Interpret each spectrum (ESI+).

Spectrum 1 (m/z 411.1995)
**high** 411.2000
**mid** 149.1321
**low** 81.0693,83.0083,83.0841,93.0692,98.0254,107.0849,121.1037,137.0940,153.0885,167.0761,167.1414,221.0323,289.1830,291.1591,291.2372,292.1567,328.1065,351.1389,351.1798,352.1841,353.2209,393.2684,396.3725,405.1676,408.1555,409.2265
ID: C19H32NaO8+; most likely C19H32O8 as [M+Na]+. No structure assigned. Class: Carboxylic acids and derivatives. RT 5.2 min.
Annotated peaks: 411.2000 C19H32NaO8+ precursor | 351.1798 C19H27O6+ (loss of H5NaO2) | 351.1389 C16H24NaO7+ (loss of C3H8O) | 291.1591 C17H23O4+ | 153.0885 C7H14NaO2+ | 149.1321 C11H17+ | 137.0940 C7H14NaO+ | 107.0849 C8H11+ | 93.0692 C7H9+ | 81.0693 C6H9+

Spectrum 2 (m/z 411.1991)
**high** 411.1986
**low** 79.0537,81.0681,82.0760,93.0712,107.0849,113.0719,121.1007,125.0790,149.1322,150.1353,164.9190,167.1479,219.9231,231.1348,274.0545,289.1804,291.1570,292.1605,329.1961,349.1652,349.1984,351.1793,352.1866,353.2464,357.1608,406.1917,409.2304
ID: C19H32NaO8+; most likely C19H32O8 as [M+Na]+. No structure assigned. Class: Carboxylic acids and derivatives. RT 5.2 min.
Annotated peaks: 411.1986 C19H32NaO8+ precursor | 349.1984 C18H30NaO5+ (loss of CH2O3) | 329.1961 C17H29O6+ (loss of C2H3NaO2) | 289.1804 C18H25O3+ | 231.1348 C13H20NaO2+ | 149.1322 C11H17+ | 121.1007 C9H13+ | 107.0849 C8H11+ | 79.0537 C6H7+

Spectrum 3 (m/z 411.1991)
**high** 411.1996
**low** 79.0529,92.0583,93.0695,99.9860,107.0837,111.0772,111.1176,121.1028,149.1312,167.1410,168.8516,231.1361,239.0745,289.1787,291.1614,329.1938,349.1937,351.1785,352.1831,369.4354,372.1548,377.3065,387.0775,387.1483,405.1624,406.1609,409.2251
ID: C19H32NaO8+; most likely C19H32O8 as [M+Na]+. No structure assigned. Class: Carboxylic acids and derivatives. RT 5.2 min.
Annotated peaks: 411.1996 C19H32NaO8+ precursor | 289.1787 C18H25O3+ | 239.0745 C8H15O8+ | 231.1361 C13H20NaO2+ | 167.1410 C9H20NaO+ | 149.1312 C11H17+ | 111.1176 C8H15+ | 111.0772 C5H12NaO+ | 93.0695 C7H9+

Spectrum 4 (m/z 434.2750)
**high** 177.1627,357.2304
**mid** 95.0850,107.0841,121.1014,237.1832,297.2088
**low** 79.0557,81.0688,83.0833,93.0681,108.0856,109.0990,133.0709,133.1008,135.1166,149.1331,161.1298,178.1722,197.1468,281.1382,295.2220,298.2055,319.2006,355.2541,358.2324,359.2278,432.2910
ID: Ion formula C21H40NO8+; adduct and structure open. Class: Carboxylic acids and derivatives. RT 5.7 min.
Annotated peaks: 297.2088 C20H27NO+• | 237.1832 C15H25O2+ | 177.1627 C13H21+ | 149.1331 C11H17+ | 135.1166 C10H15+ | 133.1008 C10H13+ | 121.1014 C9H13+ | 95.0850 C7H11+ | 81.0688 C6H9+

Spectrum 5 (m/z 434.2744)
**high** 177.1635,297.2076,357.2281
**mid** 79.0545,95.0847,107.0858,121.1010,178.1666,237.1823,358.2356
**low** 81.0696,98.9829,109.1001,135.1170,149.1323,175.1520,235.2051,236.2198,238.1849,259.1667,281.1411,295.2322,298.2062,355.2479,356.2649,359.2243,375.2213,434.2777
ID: Ion formula C21H40NO8+; adduct and structure open. Class: Carboxylic acids and derivatives. RT 5.7 min.
Annotated peaks: 434.2777 C21H40NO8+ precursor | 357.2281 C19H33O6+ (loss of C2H7NO2) | 355.2479 C20H35O5+ (loss of CH5NO3) | 297.2076 C20H27NO+• | 235.2051 C16H27O+ | 177.1635 C13H21+ | 149.1323 C11H17+ | 135.1170 C10H15+ | 121.1010 C9H13+ | 109.1001 C8H13+ | 107.0858 C8H11+ | 95.0847 C7H11+ | 81.0696 C6H9+ | 79.0545 C6H7+

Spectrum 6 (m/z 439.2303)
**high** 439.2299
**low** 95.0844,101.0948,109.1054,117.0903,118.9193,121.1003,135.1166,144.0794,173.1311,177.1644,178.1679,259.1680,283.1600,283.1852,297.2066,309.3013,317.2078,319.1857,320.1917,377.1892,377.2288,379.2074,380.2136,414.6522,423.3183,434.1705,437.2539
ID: C21H36NaO8+; most likely C21H36O8 as [M+Na]+. No structure assigned. Class: Carboxylic acids and derivatives. RT 5.7 min.
Annotated peaks: 439.2299 C21H36NaO8+ precursor | 379.2074 C19H32NaO6+ (loss of C2H4O2) | 377.2288 C20H34NaO5+ (loss of CH2O3) | 319.1857 C17H28NaO4+ | 317.2078 C18H30NaO3+ | 297.2066 C17H29O4+ | 259.1680 C15H24NaO2+ | 177.1644 C13H21+ | 173.1311 C13H17+ | 135.1166 C10H15+ | 121.1003 C9H13+ | 117.0903 C6H13O2+ | 95.0844 C7H11+

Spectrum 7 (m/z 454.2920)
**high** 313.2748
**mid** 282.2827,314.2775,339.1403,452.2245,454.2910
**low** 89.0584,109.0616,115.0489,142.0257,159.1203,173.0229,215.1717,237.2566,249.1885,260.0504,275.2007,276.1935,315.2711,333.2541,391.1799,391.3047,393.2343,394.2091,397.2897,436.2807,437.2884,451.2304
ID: Lipid: LPE 16:0 (C21H44NO7P, [M+H]+). Branching and the place of the chain on the backbone are not determined. RT 5.8 min.
Annotated peaks: 454.2910 C21H45NO7P+ precursor | 436.2807 C21H43NO6P+ (loss of H2O) | 333.2541 C18H38O3P+ | 313.2748 C19H37O3+ | 275.2007 C18H27O2+ | 237.2566 C17H33+ | 142.0257 C2H9NO4P+

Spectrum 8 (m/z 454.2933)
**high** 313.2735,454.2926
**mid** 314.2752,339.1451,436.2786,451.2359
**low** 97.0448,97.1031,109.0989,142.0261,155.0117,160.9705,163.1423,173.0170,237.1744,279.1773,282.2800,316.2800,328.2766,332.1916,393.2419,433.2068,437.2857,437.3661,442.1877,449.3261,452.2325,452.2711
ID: [M+H]+ of LPE 16:0, C21H44NO7P (rule-based lipid annotation). RT 5.8 min.
Annotated peaks: 454.2926 C21H45NO7P+ precursor | 313.2735 C19H37O3+ | 282.2800 C18H36NO+ | 142.0261 C2H9NO4P+

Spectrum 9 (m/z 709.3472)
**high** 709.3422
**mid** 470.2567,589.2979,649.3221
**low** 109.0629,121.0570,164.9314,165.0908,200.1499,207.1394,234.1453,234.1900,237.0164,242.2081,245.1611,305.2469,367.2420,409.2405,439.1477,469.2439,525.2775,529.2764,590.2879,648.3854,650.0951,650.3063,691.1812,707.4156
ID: Level 4: C36H43F3N8O4 | [M+H]+. RT 6.0 min.
Annotated peaks: 709.3422 C36H44F3N8O4+ precursor | 650.3063 C34H39F3N7O3+ (loss of C2H5NO) | 649.3221 C34H40F3N8O2+ (loss of C2H4O2) | 590.2879 C31H37FN7O4+ | 245.1611 C10H21N4O3+ | 242.2081 C10H24N7+ | 207.1394 C10H20FO3+ | 200.1499 C8H18N5O+ | 121.0570 C4H7F2N2+ | 109.0629 C5H7N3+•

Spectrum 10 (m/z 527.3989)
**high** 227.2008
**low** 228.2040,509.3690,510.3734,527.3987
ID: No confident match or formula. RT 6.2 min.

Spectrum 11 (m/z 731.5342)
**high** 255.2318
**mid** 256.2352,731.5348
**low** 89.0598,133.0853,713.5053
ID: No annotation. RT 6.8 min.

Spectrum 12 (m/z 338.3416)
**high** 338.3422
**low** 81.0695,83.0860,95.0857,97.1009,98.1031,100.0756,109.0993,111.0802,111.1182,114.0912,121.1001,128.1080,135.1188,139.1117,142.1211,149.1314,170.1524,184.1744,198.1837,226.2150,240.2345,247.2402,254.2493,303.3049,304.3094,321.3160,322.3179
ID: C22H44NO+; most likely C22H43NO as [M+H]+. No structure assigned. Class: Fatty Acyls. RT 8.3 min.
Annotated peaks: 338.3422 C22H44NO+ precursor | 321.3160 C22H41O+ (loss of NH3) | 303.3049 C22H39+ (loss of H2O + NH3) | 226.2150 C14H28NO+ | 198.1837 C12H24NO+ | 149.1314 C11H17+ | 139.1117 C9H15O+ | 121.1001 C9H13+ | 114.0912 C6H12NO+ | 111.0802 C7H11O+ | 100.0756 C5H10NO+ | 97.1009 C7H13+ | 95.0857 C7H11+ | 83.0860 C6H11+ | 81.0695 C6H9+

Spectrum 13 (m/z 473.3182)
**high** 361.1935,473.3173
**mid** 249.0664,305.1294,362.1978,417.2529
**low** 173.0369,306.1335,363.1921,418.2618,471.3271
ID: C29H46O3P+; most likely C29H45O3P as [M+H]+. No structure assigned. Class: Benzene and substituted derivatives. RT 8.3 min.
Possible structures for C29H45O3P [M+H]+ (probability): CC(C)(C)c1ccc(OP(C)(=O)Oc2ccc(C(C)(C)C)cc2C(C)(C)C)c(C(C)(C)C)c1 (25%) | bis(2,4-ditert-butylphenyl) methyl phosphite, COP(Oc1ccc(C(C)(C)C)cc1C(C)(C)C)Oc1ccc(C(C)(C)C)cc1C(C)(C)C (14%) | Cc1cc(C(C)(C)C)c(OP(O)Oc2ccc(C(C)(C)C)cc2C(C)(C)C)c(C(C)(C)C)c1 (11%) | other (50%)
Annotated peaks: 473.3173 C29H46O3P+ precursor | 417.2529 C25H38O3P+ (loss of C4H8) | 361.1935 C21H30O3P+ | 305.1294 C17H22O3P+ | 249.0664 C13H14O3P+ | 173.0369 C7H10O3P+

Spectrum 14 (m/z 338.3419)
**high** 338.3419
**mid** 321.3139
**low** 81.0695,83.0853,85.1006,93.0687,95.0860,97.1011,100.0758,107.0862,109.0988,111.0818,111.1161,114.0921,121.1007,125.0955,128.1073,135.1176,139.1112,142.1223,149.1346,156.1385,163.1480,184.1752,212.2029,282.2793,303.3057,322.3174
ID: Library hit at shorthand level: FA 22:1 amide | C22H43NO | [M+H]+. Compound class: fatty acid amide. RT 8.3 min.
Annotated peaks: 338.3419 C22H44NO+ precursor | 321.3139 C22H41O+ (loss of NH3) | 303.3057 C22H39+ (loss of H2O + NH3) | 282.2793 C18H36NO+ (loss of C4H8) | 163.1480 C12H19+ | 156.1385 C9H18NO+ | 142.1223 C8H16NO+ | 139.1112 C9H15O+ | 128.1073 C7H14NO+ | 125.0955 C8H13O+ | 121.1007 C9H13+ | 114.0921 C6H12NO+ | 111.1161 C8H15+ | 107.0862 C8H11+ | 100.0758 C5H10NO+ | 97.1011 C7H13+ | 95.0860 C7H11+ | 93.0687 C7H9+ | 85.1006 C6H13+ | 83.0853 C6H11+ | 81.0695 C6H9+

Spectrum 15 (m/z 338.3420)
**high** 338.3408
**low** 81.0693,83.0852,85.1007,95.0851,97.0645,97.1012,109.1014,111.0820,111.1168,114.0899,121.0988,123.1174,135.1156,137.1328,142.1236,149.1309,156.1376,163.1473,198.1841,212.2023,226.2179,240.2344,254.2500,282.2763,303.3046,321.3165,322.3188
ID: C22H44NO+; most likely C22H43NO as [M+H]+. No structure assigned. Class: Fatty Acyls. RT 8.4 min.
Annotated peaks: 338.3408 C22H44NO+ precursor | 321.3165 C22H41O+ (loss of NH3) | 303.3046 C22H39+ (loss of H2O + NH3) | 198.1841 C12H24NO+ | 163.1473 C12H19+ | 156.1376 C9H18NO+ | 137.1328 C10H17+ | 135.1156 C10H15+ | 123.1174 C9H15+ | 111.1168 C8H15+ | 109.1014 C8H13+ | 97.1012 C7H13+ | 97.0645 C6H9O+ | 95.0851 C7H11+ | 85.1007 C6H13+ | 83.0852 C6H11+ | 81.0693 C6H9+

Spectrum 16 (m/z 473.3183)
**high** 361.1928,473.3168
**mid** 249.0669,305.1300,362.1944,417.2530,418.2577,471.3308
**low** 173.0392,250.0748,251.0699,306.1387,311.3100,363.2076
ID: C29H46O3P+; most likely C29H45O3P as [M+H]+. No structure assigned. Class: Benzene and substituted derivatives. RT 8.4 min.
Possible structures for C29H45O3P [M+H]+ (probability): CC(C)(C)c1ccc(OP(C)(=O)Oc2ccc(C(C)(C)C)cc2C(C)(C)C)c(C(C)(C)C)c1 (25%) | bis(2,4-ditert-butylphenyl) methyl phosphite, COP(Oc1ccc(C(C)(C)C)cc1C(C)(C)C)Oc1ccc(C(C)(C)C)cc1C(C)(C)C (14%) | Cc1cc(C(C)(C)C)c(OP(O)Oc2ccc(C(C)(C)C)cc2C(C)(C)C)c(C(C)(C)C)c1 (11%) | other (50%)
Annotated peaks: 473.3168 C29H46O3P+ precursor | 417.2530 C25H38O3P+ (loss of C4H8) | 363.2076 C21H32O3P+ | 361.1928 C21H30O3P+ | 305.1300 C17H22O3P+ | 249.0669 C13H14O3P+

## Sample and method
Sample origin: Homo sapiens
Acquired on: maXis impact HD
This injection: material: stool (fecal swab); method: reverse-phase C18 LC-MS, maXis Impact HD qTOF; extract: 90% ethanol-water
Data set: American Gut Phase 1 - Metabolomics
